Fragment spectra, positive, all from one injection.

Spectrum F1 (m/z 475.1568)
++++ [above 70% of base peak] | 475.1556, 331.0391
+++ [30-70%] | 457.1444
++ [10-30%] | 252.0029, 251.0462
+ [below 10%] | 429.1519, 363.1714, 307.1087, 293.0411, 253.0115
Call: Not annotated. Retention time: 340 s.

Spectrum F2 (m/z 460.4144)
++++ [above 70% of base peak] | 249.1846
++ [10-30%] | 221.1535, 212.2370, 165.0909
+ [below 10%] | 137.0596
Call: Level 4: C30H53NO2 | [M+H]+. Retention time: 337 s.
Annotated peaks: 137.0596 C8H9O2+; 165.0909 C10H13O2+; 212.2370 C14H30N+; 221.1535 C14H21O2+; 249.1846 C16H25O2+

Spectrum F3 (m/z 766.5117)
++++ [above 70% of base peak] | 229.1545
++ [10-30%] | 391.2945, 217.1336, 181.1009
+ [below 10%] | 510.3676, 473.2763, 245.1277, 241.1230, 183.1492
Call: No annotation. Retention time: 328 s.

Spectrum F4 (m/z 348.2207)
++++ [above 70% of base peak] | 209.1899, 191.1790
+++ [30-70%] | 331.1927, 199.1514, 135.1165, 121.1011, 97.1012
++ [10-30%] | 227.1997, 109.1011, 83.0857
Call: Composition C17H34NO4S+; not identified further. (p = 0.99). Retention time: 275 s.
Annotated peaks: 83.0857 C6H11+; 97.1012 C7H13+; 109.1011 C8H13+; 121.1011 C9H13+; 135.1165 C10H15+; 191.1790 C14H23+; 199.1514 C12H23S+; 209.1899 C14H25O+; 227.1997 C14H27O2+; 331.1927 C17H31O4S+ loss of NH3

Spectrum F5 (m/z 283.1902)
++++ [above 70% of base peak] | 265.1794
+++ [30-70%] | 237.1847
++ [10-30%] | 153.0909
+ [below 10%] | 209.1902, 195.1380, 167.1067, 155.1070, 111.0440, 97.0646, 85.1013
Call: Likely formula C16H26O4 ([M+H]+, ion C16H27O4+). (p = 1.00). Retention time: 264 s.
Annotated peaks: 85.1013 C6H13+; 97.0646 C6H9O+; 153.0909 C9H13O2+; 155.1070 C9H15O2+; 209.1902 C14H25O+ loss of C2H2O3; 237.1847 C15H25O2+ loss of CH2O2; 265.1794 C16H25O3+ loss of H2O

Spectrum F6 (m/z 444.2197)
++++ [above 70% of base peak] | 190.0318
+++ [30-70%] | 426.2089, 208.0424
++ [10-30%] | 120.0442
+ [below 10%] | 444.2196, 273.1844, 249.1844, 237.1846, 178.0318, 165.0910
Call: Likely formula C25H33NO4S ([M+H]+, ion C25H34NO4S+). (p = 0.97). Retention time: 306 s.
Annotated peaks: 120.0442 C7H6NO+; 178.0318 C9H8NOS+; 190.0318 C10H8NOS+; 208.0424 C10H10NO2S+; 273.1844 C18H25O2+; 426.2089 C25H32NO3S+ loss of H2O; 444.2196 C25H34NO4S+ precursor

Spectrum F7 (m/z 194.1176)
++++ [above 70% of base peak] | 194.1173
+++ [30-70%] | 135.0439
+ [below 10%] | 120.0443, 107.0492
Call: Composition C11H16NO2+; not identified further. (p = 0.99). Retention time: 230 s.
Annotated peaks: 107.0492 C7H7O+ loss of C4H9NO; 120.0443 C7H6NO+ loss of C4H10O; 135.0439 C8H7O2+ loss of C3H9N; 194.1173 C11H16NO2+ precursor

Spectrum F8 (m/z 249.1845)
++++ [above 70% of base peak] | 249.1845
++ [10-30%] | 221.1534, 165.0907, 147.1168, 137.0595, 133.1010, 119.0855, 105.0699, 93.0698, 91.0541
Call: Composition C16H25O2+; not identified further. (p = 1.00). Retention time: 323 s.
Annotated peaks: 91.0541 C7H7+; 93.0698 C7H9+; 105.0699 C8H9+; 119.0855 C9H11+; 133.1010 C10H13+; 137.0595 C8H9O2+; 147.1168 C11H15+; 165.0907 C10H13O2+ loss of C6H12; 221.1534 C14H21O2+ loss of C2H4; 249.1845 C16H25O2+ precursor

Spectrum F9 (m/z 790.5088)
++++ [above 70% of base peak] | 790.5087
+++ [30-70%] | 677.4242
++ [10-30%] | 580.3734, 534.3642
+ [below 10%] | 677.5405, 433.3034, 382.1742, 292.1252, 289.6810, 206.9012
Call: No annotation. Retention time: 336 s.

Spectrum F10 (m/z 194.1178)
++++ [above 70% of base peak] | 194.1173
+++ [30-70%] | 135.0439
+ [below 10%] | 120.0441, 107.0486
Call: Composition C11H16NO2+; not identified further. (p = 0.99). Retention time: 241 s.
Annotated peaks: 107.0486 C7H7O+ loss of C4H9NO; 120.0441 C7H6NO+ loss of C4H10O; 135.0439 C8H7O2+ loss of C3H9N; 194.1173 C11H16NO2+ precursor

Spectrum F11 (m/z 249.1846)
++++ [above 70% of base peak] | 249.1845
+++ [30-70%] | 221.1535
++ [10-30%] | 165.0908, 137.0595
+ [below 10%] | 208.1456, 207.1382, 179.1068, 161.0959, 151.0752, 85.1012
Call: Composition C16H25O2+; not identified further. (p = 1.00). Retention time: 347 s.
Annotated peaks: 85.1012 C6H13+; 137.0595 C8H9O2+; 151.0752 C9H11O2+ loss of C7H14; 161.0959 C11H13O+ loss of C5H12O; 165.0908 C10H13O2+ loss of C6H12; 207.1382 C13H19O2+ loss of C3H6; 221.1535 C14H21O2+ loss of C2H4; 249.1845 C16H25O2+ precursor

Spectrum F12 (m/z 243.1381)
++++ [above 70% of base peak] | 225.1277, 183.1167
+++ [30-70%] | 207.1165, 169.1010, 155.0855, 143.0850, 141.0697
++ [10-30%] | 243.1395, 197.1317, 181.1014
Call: Composition C16H19O2+; not identified further. (p = 1.00). Retention time: 340 s.
Annotated peaks: 141.0697 C11H9+; 143.0850 C11H11+; 155.0855 C12H11+ loss of C4H8O2; 169.1010 C13H13+ loss of C3H6O2; 181.1014 C14H13+ loss of C2H6O2; 183.1167 C14H15+ loss of C2H4O2; 197.1317 C15H17+ loss of CH2O2; 207.1165 C16H15+ loss of 2 H2O; 225.1277 C16H17O+ loss of H2O; 243.1395 C16H19O2+ precursor

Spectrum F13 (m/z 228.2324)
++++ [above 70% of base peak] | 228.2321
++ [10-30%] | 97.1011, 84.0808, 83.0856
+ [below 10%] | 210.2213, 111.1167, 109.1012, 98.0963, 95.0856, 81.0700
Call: Composition C14H30NO+; not identified further. (p = 1.00). Retention time: 285 s.
Annotated peaks: 81.0700 C6H9+; 83.0856 C6H11+; 84.0808 C5H10N+; 95.0856 C7H11+; 97.1011 C7H13+; 98.0963 C6H12N+; 109.1012 C8H13+; 111.1167 C8H15+; 210.2213 C14H28N+ loss of H2O; 228.2321 C14H30NO+ precursor

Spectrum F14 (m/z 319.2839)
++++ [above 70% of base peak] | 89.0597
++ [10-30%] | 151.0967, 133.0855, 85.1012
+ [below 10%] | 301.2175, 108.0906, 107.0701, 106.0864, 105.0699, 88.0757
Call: Composition C18H39O4+; not identified further. (p = 1.00). Retention time: 310 s.
Annotated peaks: 85.1012 C6H13+; 107.0701 C4H11O3+; 151.0967 C6H15O4+

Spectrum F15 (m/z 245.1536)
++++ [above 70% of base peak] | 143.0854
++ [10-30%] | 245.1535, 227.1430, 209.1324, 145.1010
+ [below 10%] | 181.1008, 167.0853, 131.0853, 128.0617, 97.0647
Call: Composition C16H21O2+; not identified further. (p = 1.00). Retention time: 321 s.
Annotated peaks: 131.0853 C10H11+; 143.0854 C11H11+; 145.1010 C11H13+; 209.1324 C16H17+ loss of 2 H2O; 227.1430 C16H19O+ loss of H2O; 245.1535 C16H21O2+ precursor

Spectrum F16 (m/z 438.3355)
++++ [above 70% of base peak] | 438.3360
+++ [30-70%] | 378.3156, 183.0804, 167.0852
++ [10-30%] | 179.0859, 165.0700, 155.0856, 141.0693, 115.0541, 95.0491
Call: Best ion formula, uncertain: C29H44NO2+. (p = 0.83). Retention time: 349 s.
Annotated peaks: 95.0491 C6H7O+; 115.0541 C9H7+; 141.0693 C11H9+; 155.0856 C12H11+; 165.0700 C13H9+; 167.0852 C13H11+; 179.0859 C14H11+; 183.0804 C13H11O+; 378.3156 C27H40N+ loss of C2H4O2; 438.3360 C29H44NO2+ precursor

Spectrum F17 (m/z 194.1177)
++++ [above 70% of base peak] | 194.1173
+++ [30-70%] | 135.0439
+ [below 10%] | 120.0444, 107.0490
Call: Composition C11H16NO2+; not identified further. (p = 0.99). Retention time: 214 s.
Annotated peaks: 107.0490 C7H7O+ loss of C4H9NO; 120.0444 C7H6NO+ loss of C4H10O; 135.0439 C8H7O2+ loss of C3H9N; 194.1173 C11H16NO2+ precursor

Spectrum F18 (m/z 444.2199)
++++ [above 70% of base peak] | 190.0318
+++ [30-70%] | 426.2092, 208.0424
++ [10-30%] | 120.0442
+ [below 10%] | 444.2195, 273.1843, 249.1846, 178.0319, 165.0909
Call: Likely formula C25H33NO4S ([M+H]+, ion C25H34NO4S+). (p = 0.97). Retention time: 325 s.
Annotated peaks: 120.0442 C7H6NO+; 178.0319 C9H8NOS+; 190.0318 C10H8NOS+; 208.0424 C10H10NO2S+; 273.1843 C18H25O2+; 426.2092 C25H32NO3S+ loss of H2O; 444.2195 C25H34NO4S+ precursor

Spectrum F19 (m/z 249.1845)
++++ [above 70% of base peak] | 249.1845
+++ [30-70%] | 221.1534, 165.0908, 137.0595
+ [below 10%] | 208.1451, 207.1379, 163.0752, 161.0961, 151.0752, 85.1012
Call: Composition C16H25O2+; not identified further. (p = 1.00). Retention time: 330 s.
Annotated peaks: 85.1012 C6H13+; 137.0595 C8H9O2+; 151.0752 C9H11O2+ loss of C7H14; 161.0961 C11H13O+ loss of C5H12O; 165.0908 C10H13O2+ loss of C6H12; 207.1379 C13H19O2+ loss of C3H6; 221.1534 C14H21O2+ loss of C2H4; 249.1845 C16H25O2+ precursor

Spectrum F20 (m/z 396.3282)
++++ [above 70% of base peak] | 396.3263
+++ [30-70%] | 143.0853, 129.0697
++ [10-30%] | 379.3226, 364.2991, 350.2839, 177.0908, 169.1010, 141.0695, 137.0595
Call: Composition C27H42NO+; not identified further. (p = 0.99). Retention time: 354 s.
Annotated peaks: 129.0697 C10H9+; 141.0695 C11H9+; 143.0853 C11H11+; 169.1010 C13H13+; 350.2839 C25H36N+ loss of C2H6O; 364.2991 C26H38N+ loss of CH4O; 379.3226 C27H41N+•; 396.3263 C27H42NO+ precursor

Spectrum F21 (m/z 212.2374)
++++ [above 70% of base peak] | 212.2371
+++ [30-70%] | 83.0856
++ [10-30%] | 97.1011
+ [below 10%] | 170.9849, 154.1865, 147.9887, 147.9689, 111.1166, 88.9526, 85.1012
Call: Composition C14H30N+; not identified further. (p = 1.00). Retention time: 291 s.
Annotated peaks: 83.0856 C6H11+; 97.1011 C7H13+; 111.1166 C8H15+; 212.2371 C14H30N+ precursor

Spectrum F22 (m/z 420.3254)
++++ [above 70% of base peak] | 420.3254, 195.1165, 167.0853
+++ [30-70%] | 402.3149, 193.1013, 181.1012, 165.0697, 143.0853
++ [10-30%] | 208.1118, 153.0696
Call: Best ion formula, uncertain: C29H42NO+. This ion alone may not settle the call. (p = 0.78). Retention time: 353 s.
Annotated peaks: 143.0853 C11H11+; 153.0696 C12H9+; 165.0697 C13H9+; 167.0853 C13H11+; 181.1012 C14H13+; 193.1013 C15H13+; 195.1165 C15H15+; 208.1118 C15H14N+; 402.3149 C29H40N+ loss of H2O; 420.3254 C29H42NO+ precursor

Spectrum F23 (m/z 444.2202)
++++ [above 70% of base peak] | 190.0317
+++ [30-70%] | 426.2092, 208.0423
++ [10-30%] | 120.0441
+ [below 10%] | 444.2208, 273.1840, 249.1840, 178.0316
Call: Likely formula C25H33NO4S ([M+H]+, ion C25H34NO4S+). (p = 0.97). Retention time: 300 s.
Annotated peaks: 120.0441 C7H6NO+; 178.0316 C9H8NOS+; 190.0317 C10H8NOS+; 208.0423 C10H10NO2S+; 273.1840 C18H25O2+; 426.2092 C25H32NO3S+ loss of H2O; 444.2208 C25H34NO4S+ precursor

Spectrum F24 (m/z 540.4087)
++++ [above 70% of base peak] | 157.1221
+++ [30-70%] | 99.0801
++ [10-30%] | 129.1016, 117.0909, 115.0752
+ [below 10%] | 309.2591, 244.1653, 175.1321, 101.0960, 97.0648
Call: Likely formula C27H54O9 ([M+NH4]+, ion C27H58NO9+). (p = 0.94). Retention time: 301 s.
Annotated peaks: 97.0648 C6H9O+; 99.0801 C6H11O+; 101.0960 C6H13O+; 115.0752 C6H11O2+; 117.0909 C6H13O2+; 157.1221 C9H17O2+; 175.1321 C9H19O3+
Possible structures for C27H54O9 [M+NH4]+ (probability): C=CCOCC(C)OCC(C)OCC(C)OCC(C)OCC(C)OCC(C)OCC(C)OCC(C)O (in silico) 20%; other 80%

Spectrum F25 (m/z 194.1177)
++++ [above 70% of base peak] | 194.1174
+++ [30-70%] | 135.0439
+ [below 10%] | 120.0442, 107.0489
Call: Composition C11H16NO2+; not identified further. (p = 0.99). Retention time: 219 s.
Annotated peaks: 107.0489 C7H7O+ loss of C4H9NO; 120.0442 C7H6NO+ loss of C4H10O; 135.0439 C8H7O2+ loss of C3H9N; 194.1174 C11H16NO2+ precursor

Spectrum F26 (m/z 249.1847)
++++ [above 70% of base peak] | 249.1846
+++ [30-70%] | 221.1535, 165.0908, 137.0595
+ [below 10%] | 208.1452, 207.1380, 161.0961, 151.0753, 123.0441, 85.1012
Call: Composition C16H25O2+; not identified further. (p = 1.00). Retention time: 353 s.
Annotated peaks: 85.1012 C6H13+; 137.0595 C8H9O2+; 151.0753 C9H11O2+ loss of C7H14; 161.0961 C11H13O+ loss of C5H12O; 165.0908 C10H13O2+ loss of C6H12; 207.1380 C13H19O2+ loss of C3H6; 221.1535 C14H21O2+ loss of C2H4; 249.1846 C16H25O2+ precursor

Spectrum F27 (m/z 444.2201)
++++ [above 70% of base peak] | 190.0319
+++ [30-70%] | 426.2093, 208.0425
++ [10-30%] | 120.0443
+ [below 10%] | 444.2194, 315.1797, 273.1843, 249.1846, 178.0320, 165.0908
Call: Likely formula C25H33NO4S ([M+H]+, ion C25H34NO4S+). (p = 0.97). Retention time: 314 s.
Annotated peaks: 120.0443 C7H6NO+; 178.0320 C9H8NOS+; 190.0319 C10H8NOS+; 208.0425 C10H10NO2S+; 273.1843 C18H25O2+; 426.2093 C25H32NO3S+ loss of H2O; 444.2194 C25H34NO4S+ precursor

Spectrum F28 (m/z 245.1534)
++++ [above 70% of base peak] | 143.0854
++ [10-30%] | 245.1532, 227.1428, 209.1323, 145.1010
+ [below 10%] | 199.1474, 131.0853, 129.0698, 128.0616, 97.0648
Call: Composition C16H21O2+; not identified further. (p = 1.00). Retention time: 315 s.
Annotated peaks: 131.0853 C10H11+; 143.0854 C11H11+; 145.1010 C11H13+; 209.1323 C16H17+ loss of 2 H2O; 227.1428 C16H19O+ loss of H2O; 245.1532 C16H21O2+ precursor

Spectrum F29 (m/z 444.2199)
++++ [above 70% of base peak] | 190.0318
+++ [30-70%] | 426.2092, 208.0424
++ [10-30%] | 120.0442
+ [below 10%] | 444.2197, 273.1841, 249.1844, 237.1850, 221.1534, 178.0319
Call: Likely formula C25H33NO4S ([M+H]+, ion C25H34NO4S+). (p = 0.97). Retention time: 344 s.
Annotated peaks: 120.0442 C7H6NO+; 178.0319 C9H8NOS+; 190.0318 C10H8NOS+; 208.0424 C10H10NO2S+; 221.1534 C14H21O2+; 249.1844 C16H25O2+; 273.1841 C18H25O2+; 426.2092 C25H32NO3S+ loss of H2O; 444.2197 C25H34NO4S+ precursor

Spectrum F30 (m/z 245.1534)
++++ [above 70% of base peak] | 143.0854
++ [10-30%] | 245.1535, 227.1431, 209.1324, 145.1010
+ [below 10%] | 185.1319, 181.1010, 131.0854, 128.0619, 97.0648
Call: Composition C16H21O2+; not identified further. (p = 1.00). Retention time: 327 s.
Annotated peaks: 131.0854 C10H11+; 143.0854 C11H11+; 145.1010 C11H13+; 209.1324 C16H17+ loss of 2 H2O; 227.1431 C16H19O+ loss of H2O; 245.1535 C16H21O2+ precursor

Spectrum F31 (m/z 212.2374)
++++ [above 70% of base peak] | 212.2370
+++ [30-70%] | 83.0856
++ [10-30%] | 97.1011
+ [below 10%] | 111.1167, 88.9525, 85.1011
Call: Composition C14H30N+; not identified further. (p = 1.00). Retention time: 286 s.
Annotated peaks: 83.0856 C6H11+; 85.1011 C6H13+; 97.1011 C7H13+; 111.1167 C8H15+; 212.2370 C14H30N+ precursor

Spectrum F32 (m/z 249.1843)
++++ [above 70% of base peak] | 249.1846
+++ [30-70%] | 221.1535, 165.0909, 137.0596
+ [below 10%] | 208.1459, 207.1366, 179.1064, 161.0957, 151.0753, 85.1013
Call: Composition C16H25O2+; not identified further. (p = 1.00). Retention time: 336 s.
Annotated peaks: 137.0596 C8H9O2+; 151.0753 C9H11O2+ loss of C7H14; 161.0957 C11H13O+ loss of C5H12O; 165.0909 C10H13O2+ loss of C6H12; 179.1064 C11H15O2+ loss of C5H10; 221.1535 C14H21O2+ loss of C2H4; 249.1846 C16H25O2+ precursor

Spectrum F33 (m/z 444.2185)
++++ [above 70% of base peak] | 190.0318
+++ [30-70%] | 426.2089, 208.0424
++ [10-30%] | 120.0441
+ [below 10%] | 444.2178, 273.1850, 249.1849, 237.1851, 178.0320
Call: Likely formula C25H33NO4S ([M+H]+, ion C25H34NO4S+). (p = 0.97). Retention time: 339 s.
Annotated peaks: 120.0441 C7H6NO+; 178.0320 C9H8NOS+; 190.0318 C10H8NOS+; 208.0424 C10H10NO2S+; 273.1850 C18H25O2+; 426.2089 C25H32NO3S+ loss of H2O; 444.2178 C25H34NO4S+ precursor

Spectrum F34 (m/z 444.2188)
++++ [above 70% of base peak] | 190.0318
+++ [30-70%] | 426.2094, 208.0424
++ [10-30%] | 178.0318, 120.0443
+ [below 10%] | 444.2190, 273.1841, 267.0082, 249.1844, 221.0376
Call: Likely formula C25H33NO4S ([M+H]+, ion C25H34NO4S+). (p = 0.97). Retention time: 333 s.
Annotated peaks: 120.0443 C7H6NO+; 178.0318 C9H8NOS+; 190.0318 C10H8NOS+; 208.0424 C10H10NO2S+; 273.1841 C18H25O2+; 426.2094 C25H32NO3S+ loss of H2O; 444.2190 C25H34NO4S+ precursor

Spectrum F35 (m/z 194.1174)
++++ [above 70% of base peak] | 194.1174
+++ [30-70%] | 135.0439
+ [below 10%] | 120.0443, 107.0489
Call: Composition C11H16NO2+; not identified further. (p = 0.99). Retention time: 224 s.
Annotated peaks: 107.0489 C7H7O+ loss of C4H9NO; 120.0443 C7H6NO+ loss of C4H10O; 135.0439 C8H7O2+ loss of C3H9N; 194.1174 C11H16NO2+ precursor

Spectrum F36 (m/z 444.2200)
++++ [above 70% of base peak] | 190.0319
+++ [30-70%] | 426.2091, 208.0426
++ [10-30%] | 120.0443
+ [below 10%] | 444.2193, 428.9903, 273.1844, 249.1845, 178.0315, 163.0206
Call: Likely formula C25H33NO4S ([M+H]+, ion C25H34NO4S+). (p = 0.97). Retention time: 355 s.
Annotated peaks: 120.0443 C7H6NO+; 178.0315 C9H8NOS+; 190.0319 C10H8NOS+; 208.0426 C10H10NO2S+; 273.1844 C18H25O2+; 426.2091 C25H32NO3S+ loss of H2O; 444.2193 C25H34NO4S+ precursor

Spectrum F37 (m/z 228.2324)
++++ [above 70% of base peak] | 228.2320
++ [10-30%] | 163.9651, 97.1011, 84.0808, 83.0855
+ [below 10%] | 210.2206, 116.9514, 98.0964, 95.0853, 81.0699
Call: Likely formula C14H29NO ([M+H]+, ion C14H30NO+). (p = 0.94). Retention time: 296 s.
Annotated peaks: 81.0699 C6H9+; 83.0855 C6H11+; 84.0808 C5H10N+; 95.0853 C7H11+; 97.1011 C7H13+; 98.0964 C6H12N+; 210.2206 C14H28N+ loss of H2O; 228.2320 C14H30NO+ precursor
Possible structures for C14H29NO [M+H]+ (probability): N-tetradecylidenehydroxylamine, CCCCCCCCCCCCCC=NO 19%; other 81%

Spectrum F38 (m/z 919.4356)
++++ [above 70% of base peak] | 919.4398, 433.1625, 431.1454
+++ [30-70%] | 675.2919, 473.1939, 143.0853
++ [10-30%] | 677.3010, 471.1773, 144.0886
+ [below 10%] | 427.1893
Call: No annotation. Retention time: 323 s.

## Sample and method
Sample origin: Pseudomonas
Acquired on: Q Exactive
Project: Fractions Pseudomonas
MassIVE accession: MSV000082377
